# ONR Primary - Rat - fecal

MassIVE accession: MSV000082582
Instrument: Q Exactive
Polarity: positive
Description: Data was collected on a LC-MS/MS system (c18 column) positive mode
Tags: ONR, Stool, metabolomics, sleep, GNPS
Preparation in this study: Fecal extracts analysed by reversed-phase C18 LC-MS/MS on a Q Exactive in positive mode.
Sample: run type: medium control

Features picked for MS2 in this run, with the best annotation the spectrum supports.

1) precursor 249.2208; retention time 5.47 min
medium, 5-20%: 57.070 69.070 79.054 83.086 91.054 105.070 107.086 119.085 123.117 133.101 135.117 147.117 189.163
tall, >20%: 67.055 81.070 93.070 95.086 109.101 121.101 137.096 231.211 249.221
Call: Composition C17H29O+; not identified further. (p = 1.00).
Assigned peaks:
- 249.221 = precursor
- 231.211 = C17H27+
- 189.163 = C14H21+
- 147.117 = C11H15+
- 137.096 = C9H13O+
- 135.117 = C10H15+
- 133.101 = C10H13+
- 123.117 = C9H15+
- 121.101 = C9H13+
- 119.085 = C9H11+
- 109.101 = C8H13+
- 107.086 = C8H11+
- 105.070 = C8H9+
- 95.086 = C7H11+
- 93.070 = C7H9+
- 91.054 = C7H7+
- 83.086 = C6H11+
- 81.070 = C6H9+
- 79.054 = C6H7+
- 69.070 = C5H9+
- 67.055 = C5H7+
- 57.070 = C4H9+

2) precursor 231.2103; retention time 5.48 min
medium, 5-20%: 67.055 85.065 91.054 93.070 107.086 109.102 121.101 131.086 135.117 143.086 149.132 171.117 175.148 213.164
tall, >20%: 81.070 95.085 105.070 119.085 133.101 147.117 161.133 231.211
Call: Composition C17H27+; not identified further. (p = 1.00).
Assigned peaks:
- 231.211 = precursor
- 175.148 = C13H19+
- 161.133 = C12H17+
- 149.132 = C11H17+
- 147.117 = C11H15+
- 135.117 = C10H15+
- 133.101 = C10H13+
- 131.086 = C10H11+
- 121.101 = C9H13+
- 119.085 = C9H11+
- 109.102 = C8H13+
- 107.086 = C8H11+
- 105.070 = C8H9+
- 95.085 = C7H11+
- 93.070 = C7H9+
- 91.054 = C7H7+
- 81.070 = C6H9+
- 67.055 = C5H7+

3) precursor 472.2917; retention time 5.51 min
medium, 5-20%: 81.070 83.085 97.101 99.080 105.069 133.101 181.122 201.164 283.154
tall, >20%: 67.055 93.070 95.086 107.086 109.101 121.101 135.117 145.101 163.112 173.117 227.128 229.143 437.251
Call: C24H42NO8+; most likely C24H38O8 as [M+NH4]+. No structure assigned. (p = 0.90).
Assigned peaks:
- 283.154 = C15H23O5+
- 229.143 = C12H21O4+
- 227.128 = C12H19O4+
- 201.164 = C15H21+
- 181.122 = C11H17O2+
- 173.117 = C9H17O3+
- 163.112 = C11H15O+
- 145.101 = C11H13+
- 135.117 = C10H15+
- 133.101 = C10H13+
- 121.101 = C9H13+
- 109.101 = C8H13+
- 107.086 = C8H11+
- 105.069 = C8H9+
- 99.080 = C6H11O+
- 97.101 = C7H13+
- 95.086 = C7H11+
- 93.070 = C7H9+
- 83.085 = C6H11+
- 81.070 = C6H9+
- 67.055 = C5H7+

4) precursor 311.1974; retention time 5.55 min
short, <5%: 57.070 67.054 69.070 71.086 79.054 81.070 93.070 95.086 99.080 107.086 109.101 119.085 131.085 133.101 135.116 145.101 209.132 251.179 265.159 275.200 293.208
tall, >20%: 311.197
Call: Composition C19H28NaO2+; not identified further. Another ion of the same compound would help confirm this. (p = 0.91).
Assigned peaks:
- 311.197 = precursor
- 275.200 = C18H27O2+
- 251.179 = C19H23+
- 209.132 = C16H17+
- 145.101 = C11H13+
- 135.116 = C10H15+
- 133.101 = C10H13+
- 131.085 = C10H11+
- 119.085 = C9H11+
- 109.101 = C8H13+
- 107.086 = C8H11+
- 99.080 = C6H11O+
- 95.086 = C7H11+
- 93.070 = C7H9+
- 81.070 = C6H9+
- 79.054 = C6H7+
- 71.086 = C5H11+
- 69.070 = C5H9+
- 67.054 = C5H7+
- 57.070 = C4H9+

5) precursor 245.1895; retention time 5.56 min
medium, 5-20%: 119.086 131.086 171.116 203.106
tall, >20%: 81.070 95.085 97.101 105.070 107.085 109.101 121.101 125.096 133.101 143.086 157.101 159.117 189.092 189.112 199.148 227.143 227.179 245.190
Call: Composition C17H25O+; not identified further. (p = 0.98).
Assigned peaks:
- 245.190 = precursor
- 227.179 = C17H23+
- 199.148 = C15H19+
- 171.116 = C13H15+
- 159.117 = C12H15+
- 157.101 = C12H13+
- 143.086 = C11H11+
- 133.101 = C10H13+
- 131.086 = C10H11+
- 125.096 = C8H13O+
- 121.101 = C9H13+
- 119.086 = C9H11+
- 109.101 = C8H13+
- 107.085 = C8H11+
- 105.070 = C8H9+
- 97.101 = C7H13+
- 95.085 = C7H11+
- 81.070 = C6H9+

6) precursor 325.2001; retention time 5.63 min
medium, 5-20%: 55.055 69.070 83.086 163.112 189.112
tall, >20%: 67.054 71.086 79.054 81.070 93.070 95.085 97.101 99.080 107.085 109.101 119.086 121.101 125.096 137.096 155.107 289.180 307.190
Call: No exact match. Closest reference: FA 18:3;O2 ([M+H-H2O]+ 293.2111), shifted by +31.9898 (+O2). (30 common, 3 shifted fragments) Ion formula C18H29O5+. The scaffold is a hypothesis.
Assigned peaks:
- 307.190 = C18H27O4+
- 163.112 = C11H15O+
- 155.107 = C9H15O2+
- 137.096 = C9H13O+
- 125.096 = C8H13O+
- 121.101 = C9H13+
- 119.086 = C9H11+
- 109.101 = C8H13+
- 107.085 = C8H11+
- 97.101 = C7H13+
- 95.085 = C7H11+
- 93.070 = C7H9+
- 83.086 = C6H11+
- 81.070 = C6H9+
- 79.054 = C6H7+
- 69.070 = C5H9+
- 67.054 = C5H7+
- 55.055 = C4H7+

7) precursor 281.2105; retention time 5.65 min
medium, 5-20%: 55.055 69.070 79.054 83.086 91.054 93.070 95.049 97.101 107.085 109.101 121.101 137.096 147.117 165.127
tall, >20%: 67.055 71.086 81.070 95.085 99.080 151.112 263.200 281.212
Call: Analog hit: FA 18:2;O | [M+H]+ | delta -16.0313 | -CH4. 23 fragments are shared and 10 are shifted. That gives C17H28O3 ([M+H]+). Treat the relationship as a lead only.
Assigned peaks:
- 281.212 = precursor
- 263.200 = C17H27O2+
- 165.127 = C11H17O+
- 151.112 = C10H15O+
- 147.117 = C11H15+
- 137.096 = C9H13O+
- 121.101 = C9H13+
- 109.101 = C8H13+
- 107.085 = C8H11+
- 99.080 = C6H11O+
- 97.101 = C7H13+
- 95.085 = C7H11+
- 95.049 = C6H7O+
- 93.070 = C7H9+
- 91.054 = C7H7+
- 83.086 = C6H11+
- 81.070 = C6H9+
- 79.054 = C6H7+
- 71.086 = C5H11+
- 69.070 = C5H9+
- 67.055 = C5H7+
- 55.055 = C4H7+

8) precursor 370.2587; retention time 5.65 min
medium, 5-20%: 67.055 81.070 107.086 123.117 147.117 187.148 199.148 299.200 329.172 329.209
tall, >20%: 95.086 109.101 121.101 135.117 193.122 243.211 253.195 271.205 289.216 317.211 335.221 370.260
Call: C20H36NO5+; most likely C20H32O5 as [M+NH4]+. No structure assigned. (p = 0.97).
Assigned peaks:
- 370.260 = precursor
- 335.221 = C20H31O4+
- 317.211 = C20H29O3+
- 299.200 = C20H27O2+
- 289.216 = C19H29O2+
- 271.205 = C19H27O+
- 253.195 = C19H25+
- 243.211 = C18H27+
- 199.148 = C15H19+
- 193.122 = C12H17O2+
- 187.148 = C14H19+
- 147.117 = C11H15+
- 135.117 = C10H15+
- 123.117 = C9H15+
- 121.101 = C9H13+
- 109.101 = C8H13+
- 107.086 = C8H11+
- 95.086 = C7H11+
- 81.070 = C6H9+
- 67.055 = C5H7+

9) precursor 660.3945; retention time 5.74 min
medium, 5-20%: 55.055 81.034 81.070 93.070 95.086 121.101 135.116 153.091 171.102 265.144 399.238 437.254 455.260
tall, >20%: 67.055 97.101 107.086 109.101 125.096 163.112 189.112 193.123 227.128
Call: C33H58NO12+; most likely C33H54O12 as [M+NH4]+. No structure assigned. (p = 0.93).
Assigned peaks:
- 437.254 = C24H37O7+
- 399.238 = C21H35O7+
- 265.144 = C15H21O4+
- 227.128 = C12H19O4+
- 193.123 = C12H17O2+
- 189.112 = C9H17O4+
- 171.102 = C9H15O3+
- 163.112 = C11H15O+
- 153.091 = C9H13O2+
- 135.116 = C10H15+
- 125.096 = C8H13O+
- 121.101 = C9H13+
- 109.101 = C8H13+
- 107.086 = C8H11+
- 97.101 = C7H13+
- 95.086 = C7H11+
- 93.070 = C7H9+
- 81.070 = C6H9+
- 81.034 = C5H5O+
- 67.055 = C5H7+
- 55.055 = C4H7+

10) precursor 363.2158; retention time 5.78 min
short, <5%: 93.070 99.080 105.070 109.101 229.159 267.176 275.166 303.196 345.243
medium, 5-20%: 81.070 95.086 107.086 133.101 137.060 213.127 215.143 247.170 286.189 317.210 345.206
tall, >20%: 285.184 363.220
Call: No annotation.

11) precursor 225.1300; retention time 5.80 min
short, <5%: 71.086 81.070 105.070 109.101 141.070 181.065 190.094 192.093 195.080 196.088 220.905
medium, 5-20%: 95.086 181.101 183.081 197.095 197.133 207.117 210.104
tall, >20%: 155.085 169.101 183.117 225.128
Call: Composition C16H17O+; not identified further. (p = 0.91).
Assigned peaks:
- 225.128 = precursor
- 210.104 = C15H14O+•
- 207.117 = C16H15+
- 197.133 = C15H17+
- 197.095 = C14H13O+
- 196.088 = C14H12O+•
- 195.080 = C14H11O+
- 192.093 = C15H12+•
- 183.117 = C14H15+
- 183.081 = C13H11O+
- 181.101 = C14H13+
- 181.065 = C13H9O+
- 169.101 = C13H13+
- 155.085 = C12H11+
- 141.070 = C11H9+
- 109.101 = C8H13+
- 105.070 = C8H9+
- 95.086 = C7H11+
- 81.070 = C6H9+
- 71.086 = C5H11+

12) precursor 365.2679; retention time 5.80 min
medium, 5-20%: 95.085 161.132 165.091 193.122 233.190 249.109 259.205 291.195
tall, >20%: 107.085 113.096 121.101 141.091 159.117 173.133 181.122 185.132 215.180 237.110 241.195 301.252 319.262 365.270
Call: Composition C22H37O4+; not identified further. (p = 0.94).
Assigned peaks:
- 365.270 = precursor
- 319.262 = C21H35O2+
- 301.252 = C21H33O+
- 291.195 = C18H27O3+
- 259.205 = C18H27O+
- 233.190 = C16H25O+
- 215.180 = C16H23+
- 193.122 = C12H17O2+
- 185.132 = C14H17+
- 181.122 = C11H17O2+
- 173.133 = C13H17+
- 165.091 = C10H13O2+
- 161.132 = C12H17+
- 159.117 = C12H15+
- 141.091 = C8H13O2+
- 121.101 = C9H13+
- 113.096 = C7H13O+
- 107.085 = C8H11+
- 95.085 = C7H11+

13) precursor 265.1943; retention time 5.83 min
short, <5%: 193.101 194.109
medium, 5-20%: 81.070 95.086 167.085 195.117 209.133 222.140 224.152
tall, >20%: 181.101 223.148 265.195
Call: Composition C20H25+; not identified further. (p = 0.99).
Assigned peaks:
- 265.195 = precursor
- 223.148 = C17H19+
- 209.133 = C16H17+
- 195.117 = C15H15+
- 193.101 = C15H13+
- 181.101 = C14H13+
- 167.085 = C13H11+
- 95.086 = C7H11+
- 81.070 = C6H9+

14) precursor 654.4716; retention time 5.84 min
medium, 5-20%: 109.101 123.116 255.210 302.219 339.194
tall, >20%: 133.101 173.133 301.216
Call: C40H64NO6+; most likely C40H60O6 as [M+NH4]+. No structure assigned. (p = 0.96).
Assigned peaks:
- 339.194 = C22H27O3+
- 301.216 = C20H29O2+
- 255.210 = C19H27+
- 173.133 = C13H17+
- 133.101 = C10H13+
- 123.116 = C9H15+
- 109.101 = C8H13+

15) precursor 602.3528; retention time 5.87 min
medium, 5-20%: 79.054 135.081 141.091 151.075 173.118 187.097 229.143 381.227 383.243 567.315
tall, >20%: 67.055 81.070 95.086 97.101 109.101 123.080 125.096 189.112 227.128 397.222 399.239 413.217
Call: C30H52NO11+; most likely C30H48O11 as [M+NH4]+. No structure assigned. (p = 0.95).
Assigned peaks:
- 567.315 = C30H47O10+
- 413.217 = C21H33O8+
- 397.222 = C21H33O7+
- 383.243 = C21H35O6+
- 381.227 = C21H33O6+
- 229.143 = C12H21O4+
- 227.128 = C12H19O4+
- 189.112 = C9H17O4+
- 187.097 = C9H15O4+
- 173.118 = C9H17O3+
- 151.075 = C9H11O2+
- 141.091 = C8H13O2+
- 135.081 = C9H11O+
- 125.096 = C8H13O+
- 123.080 = C8H11O+
- 109.101 = C8H13+
- 97.101 = C7H13+
- 95.086 = C7H11+
- 81.070 = C6H9+
- 79.054 = C6H7+
- 67.055 = C5H7+

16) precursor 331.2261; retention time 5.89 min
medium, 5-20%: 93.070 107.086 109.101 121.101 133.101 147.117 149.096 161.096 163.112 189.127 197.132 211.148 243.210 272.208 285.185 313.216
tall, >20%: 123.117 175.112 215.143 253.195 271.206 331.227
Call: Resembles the [M+H-H2O]+ spectrum of 7-hydroxy-1,4a-dimethyl-9-oxo-7-propan-2-yl-2,3,4,4b,5,6,10,10a-octahydrophenanthrene-1-carboxylic acid (CC(C)C1(O)C=C2C(=O)CC3C(C)(C(=O)O)CCCC3(C)C2CC1, m/z 317.2111); the precursor differs by +CH2. (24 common, 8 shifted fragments) Ion formula C21H31O3+. Reads as one more CH2 (methylated form or homolog). The scaffold is a hypothesis.
Assigned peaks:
- 331.227 = precursor
- 313.216 = C21H29O2+
- 285.185 = C19H25O2+
- 271.206 = C19H27O+
- 253.195 = C19H25+
- 243.210 = C18H27+
- 215.143 = C15H19O+
- 211.148 = C16H19+
- 197.132 = C15H17+
- 189.127 = C13H17O+
- 175.112 = C12H15O+
- 163.112 = C11H15O+
- 161.096 = C11H13O+
- 149.096 = C10H13O+
- 147.117 = C11H15+
- 133.101 = C10H13+
- 123.117 = C9H15+
- 121.101 = C9H13+
- 109.101 = C8H13+
- 107.086 = C8H11+
- 93.070 = C7H9+

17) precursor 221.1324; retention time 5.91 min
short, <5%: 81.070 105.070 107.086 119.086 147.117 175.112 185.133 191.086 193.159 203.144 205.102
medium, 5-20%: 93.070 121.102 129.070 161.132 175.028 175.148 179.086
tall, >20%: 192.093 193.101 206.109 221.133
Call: Tentative composition C17H17+. (p = 0.86).
Assigned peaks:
- 221.133 = precursor
- 206.109 = C16H14+•
- 205.102 = C16H13+
- 193.101 = C15H13+
- 192.093 = C15H12+•
- 191.086 = C15H11+
- 179.086 = C14H11+
- 129.070 = C10H9+
- 121.102 = C9H13+
- 119.086 = C9H11+
- 107.086 = C8H11+
- 105.070 = C8H9+
- 93.070 = C7H9+
- 81.070 = C6H9+

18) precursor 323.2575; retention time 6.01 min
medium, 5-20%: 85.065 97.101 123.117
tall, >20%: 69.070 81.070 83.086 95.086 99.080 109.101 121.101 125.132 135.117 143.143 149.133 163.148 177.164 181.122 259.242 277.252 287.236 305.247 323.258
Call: C20H35O3+; most likely C20H34O3 as [M+H]+. No structure assigned. Likely class: Prenol lipids. (p = 0.87).
Chance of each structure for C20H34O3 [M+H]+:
- 0.13 Imbricatolic Acid, C=C1CCC2C(C)(C(=O)O)CCCC2(C)C1CCC(C)CCO
- 0.87 none of these
Assigned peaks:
- 323.258 = precursor
- 305.247 = C20H33O2+
- 287.236 = C20H31O+
- 277.252 = C19H33O+
- 259.242 = C19H31+
- 181.122 = C11H17O2+
- 177.164 = C13H21+
- 163.148 = C12H19+
- 149.133 = C11H17+
- 143.143 = C9H19O+
- 135.117 = C10H15+
- 125.132 = C9H17+
- 123.117 = C9H15+
- 121.101 = C9H13+
- 109.101 = C8H13+
- 99.080 = C6H11O+
- 97.101 = C7H13+
- 95.086 = C7H11+
- 85.065 = C5H9O+
- 83.086 = C6H11+
- 81.070 = C6H9+
- 69.070 = C5H9+

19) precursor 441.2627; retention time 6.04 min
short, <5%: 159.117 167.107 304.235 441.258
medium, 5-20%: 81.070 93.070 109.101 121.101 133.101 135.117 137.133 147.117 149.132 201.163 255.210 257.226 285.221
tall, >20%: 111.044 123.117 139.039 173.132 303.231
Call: Composition C27H37O5+; not identified further. (p = 0.98).
Assigned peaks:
- 441.258 = precursor
- 303.231 = C20H31O2+
- 285.221 = C20H29O+
- 257.226 = C19H29+
- 255.210 = C19H27+
- 201.163 = C15H21+
- 173.132 = C13H17+
- 167.107 = C10H15O2+
- 159.117 = C12H15+
- 149.132 = C11H17+
- 147.117 = C11H15+
- 139.039 = C7H7O3+
- 137.133 = C10H17+
- 135.117 = C10H15+
- 133.101 = C10H13+
- 123.117 = C9H15+
- 121.101 = C9H13+
- 111.044 = C6H7O2+
- 109.101 = C8H13+
- 93.070 = C7H9+
- 81.070 = C6H9+

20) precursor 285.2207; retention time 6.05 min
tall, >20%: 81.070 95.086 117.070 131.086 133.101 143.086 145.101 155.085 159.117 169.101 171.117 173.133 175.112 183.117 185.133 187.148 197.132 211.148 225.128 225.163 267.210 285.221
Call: Composition C20H29O+; not identified further. (p = 1.00).
Assigned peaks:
- 285.221 = precursor
- 267.210 = C20H27+
- 225.163 = C17H21+
- 211.148 = C16H19+
- 197.132 = C15H17+
- 187.148 = C14H19+
- 185.133 = C14H17+
- 183.117 = C14H15+
- 175.112 = C12H15O+
- 173.133 = C13H17+
- 171.117 = C13H15+
- 169.101 = C13H13+
- 159.117 = C12H15+
- 155.085 = C12H11+
- 145.101 = C11H13+
- 143.086 = C11H11+
- 133.101 = C10H13+
- 131.086 = C10H11+
- 117.070 = C9H9+
- 95.086 = C7H11+
- 81.070 = C6H9+
